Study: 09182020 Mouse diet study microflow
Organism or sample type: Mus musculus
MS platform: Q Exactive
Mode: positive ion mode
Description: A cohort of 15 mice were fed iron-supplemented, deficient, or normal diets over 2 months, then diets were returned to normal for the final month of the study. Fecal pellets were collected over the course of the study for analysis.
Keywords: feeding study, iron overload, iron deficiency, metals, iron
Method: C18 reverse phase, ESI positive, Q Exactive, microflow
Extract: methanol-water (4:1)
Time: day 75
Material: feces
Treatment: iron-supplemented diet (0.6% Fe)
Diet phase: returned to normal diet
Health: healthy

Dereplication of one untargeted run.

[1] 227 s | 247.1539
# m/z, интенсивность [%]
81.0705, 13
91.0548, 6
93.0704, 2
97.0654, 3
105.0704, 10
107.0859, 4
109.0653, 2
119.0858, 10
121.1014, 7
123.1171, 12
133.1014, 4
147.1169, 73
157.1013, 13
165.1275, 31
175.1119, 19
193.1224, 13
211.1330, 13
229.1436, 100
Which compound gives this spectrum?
C12H23O5+; most likely C12H22O5 as [M+H]+. No structure assigned.
Annotated peaks: 229.1436 = C12H21O4+; 211.1330 = C12H19O3+; 193.1224 = C12H17O2+; 175.1119 = C12H15O+; 165.1275 = C11H17O+; 157.1013 = C12H13+; 147.1169 = C11H15+; 123.1171 = C9H15+; 119.0858 = C9H11+; 105.0704 = C8H9+; 91.0548 = C7H7+; 81.0705 = C6H9+
Possible structures for C12H22O5 [M+H]+ (probability): 3-hydroxydodecanedioic acid, O=C(O)CCCCCCCCC(O)CC(=O)O, p=0.43; 6-hydroxydodecanedioic acid, O=C(O)CCCCCC(O)CCCCC(=O)O, p=0.08; 5-hydroxydodecanedioic acid, O=C(O)CCCCCCC(O)CCCC(=O)O, p=0.05; other, p=0.44

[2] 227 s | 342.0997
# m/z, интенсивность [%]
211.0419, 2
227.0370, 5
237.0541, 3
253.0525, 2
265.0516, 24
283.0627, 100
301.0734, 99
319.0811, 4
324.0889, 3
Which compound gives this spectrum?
Unknown.

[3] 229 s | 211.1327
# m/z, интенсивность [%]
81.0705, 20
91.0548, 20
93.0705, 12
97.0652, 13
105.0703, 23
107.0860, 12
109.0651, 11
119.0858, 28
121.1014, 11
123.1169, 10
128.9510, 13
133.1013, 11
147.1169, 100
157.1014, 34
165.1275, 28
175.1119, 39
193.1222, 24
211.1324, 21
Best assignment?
Ion formula C12H19O3+; adduct and structure open. Possibly formed in the source.
Annotated peaks: 211.1324 = precursor; 193.1222 = C12H17O2+; 175.1119 = C12H15O+; 165.1275 = C11H17O+; 157.1014 = C12H13+; 147.1169 = C11H15+; 123.1169 = C9H15+; 119.0858 = C9H11+; 109.0651 = C7H9O+; 107.0860 = C8H11+; 105.0703 = C8H9+; 97.0652 = C6H9O+; 93.0705 = C7H9+; 91.0548 = C7H7+; 81.0705 = C6H9+

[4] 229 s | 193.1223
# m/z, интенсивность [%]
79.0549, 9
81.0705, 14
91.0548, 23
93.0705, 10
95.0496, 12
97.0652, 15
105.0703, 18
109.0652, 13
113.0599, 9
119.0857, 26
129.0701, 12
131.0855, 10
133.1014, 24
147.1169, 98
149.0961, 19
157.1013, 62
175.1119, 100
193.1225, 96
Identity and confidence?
Ion formula C12H17O2+; adduct and structure open.
Annotated peaks: 193.1225 = precursor; 175.1119 = C12H15O+; 157.1013 = C12H13+; 149.0961 = C10H13O+; 147.1169 = C11H15+; 131.0855 = C10H11+; 129.0701 = C10H9+; 119.0857 = C9H11+; 113.0599 = C6H9O2+; 109.0652 = C7H9O+; 105.0703 = C8H9+; 97.0652 = C6H9O+; 95.0496 = C6H7O+; 93.0705 = C7H9+; 91.0548 = C7H7+; 81.0705 = C6H9+; 79.0549 = C6H7+

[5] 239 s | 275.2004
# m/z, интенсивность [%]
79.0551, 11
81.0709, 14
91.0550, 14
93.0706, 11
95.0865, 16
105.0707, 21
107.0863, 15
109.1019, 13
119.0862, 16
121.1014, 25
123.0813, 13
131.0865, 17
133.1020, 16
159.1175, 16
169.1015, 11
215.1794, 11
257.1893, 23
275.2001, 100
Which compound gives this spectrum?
Ion formula C18H27O2+; adduct and structure open.
Annotated peaks: 275.2001 = precursor; 215.1794 = C16H23+; 159.1175 = C12H15+; 131.0865 = C10H11+; 123.0813 = C8H11O+; 119.0862 = C9H11+; 109.1019 = C8H13+; 107.0863 = C8H11+; 105.0707 = C8H9+; 95.0865 = C7H11+; 93.0706 = C7H9+; 91.0550 = C7H7+; 81.0709 = C6H9+; 79.0551 = C6H7+

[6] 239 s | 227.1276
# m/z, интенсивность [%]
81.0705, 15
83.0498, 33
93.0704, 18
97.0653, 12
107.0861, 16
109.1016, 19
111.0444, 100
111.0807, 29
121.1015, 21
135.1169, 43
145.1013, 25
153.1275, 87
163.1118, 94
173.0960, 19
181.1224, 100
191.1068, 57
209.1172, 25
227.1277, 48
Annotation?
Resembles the [M+H]+ spectrum of 4-Oxododecanedioic acid (O=C(O)CCCCCCCC(=O)CCC(=O)O, m/z 245.1384); the precursor differs by -H2O. Ion formula C12H19O4+. The link is tentative.
Annotated peaks: 227.1277 = precursor; 209.1172 = C12H17O3+; 191.1068 = C12H15O2+; 181.1224 = C11H17O2+; 173.0960 = C12H13O+; 163.1118 = C11H15O+; 153.1275 = C10H17O+; 145.1013 = C11H13+; 111.0807 = C7H11O+; 111.0444 = C6H7O2+; 107.0861 = C8H11+; 93.0704 = C7H9+; 83.0498 = C5H7O+; 81.0705 = C6H9+

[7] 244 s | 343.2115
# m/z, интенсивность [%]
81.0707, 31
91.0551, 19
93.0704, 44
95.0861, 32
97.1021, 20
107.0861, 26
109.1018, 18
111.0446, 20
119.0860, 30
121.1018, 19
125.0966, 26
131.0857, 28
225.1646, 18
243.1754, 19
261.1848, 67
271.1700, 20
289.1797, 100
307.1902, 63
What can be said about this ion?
C18H31O6+; most likely C18H30O6 as [M+H]+. No structure assigned.
Annotated peaks: 307.1902 = C18H27O4+; 289.1797 = C18H25O3+; 271.1700 = C18H23O2+; 261.1848 = C17H25O2+; 243.1754 = C17H23O+; 225.1646 = C17H21+; 131.0857 = C10H11+; 125.0966 = C8H13O+; 119.0860 = C9H11+; 111.0446 = C6H7O2+; 109.1018 = C8H13+; 107.0861 = C8H11+; 97.1021 = C7H13+; 95.0861 = C7H11+; 93.0704 = C7H9+; 91.0551 = C7H7+; 81.0707 = C6H9+

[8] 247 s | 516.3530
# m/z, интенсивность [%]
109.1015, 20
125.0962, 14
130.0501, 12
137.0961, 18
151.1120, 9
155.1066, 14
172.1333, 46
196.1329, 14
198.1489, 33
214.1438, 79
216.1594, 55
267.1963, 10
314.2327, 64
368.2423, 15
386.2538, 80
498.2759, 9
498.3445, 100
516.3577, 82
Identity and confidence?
No annotation.
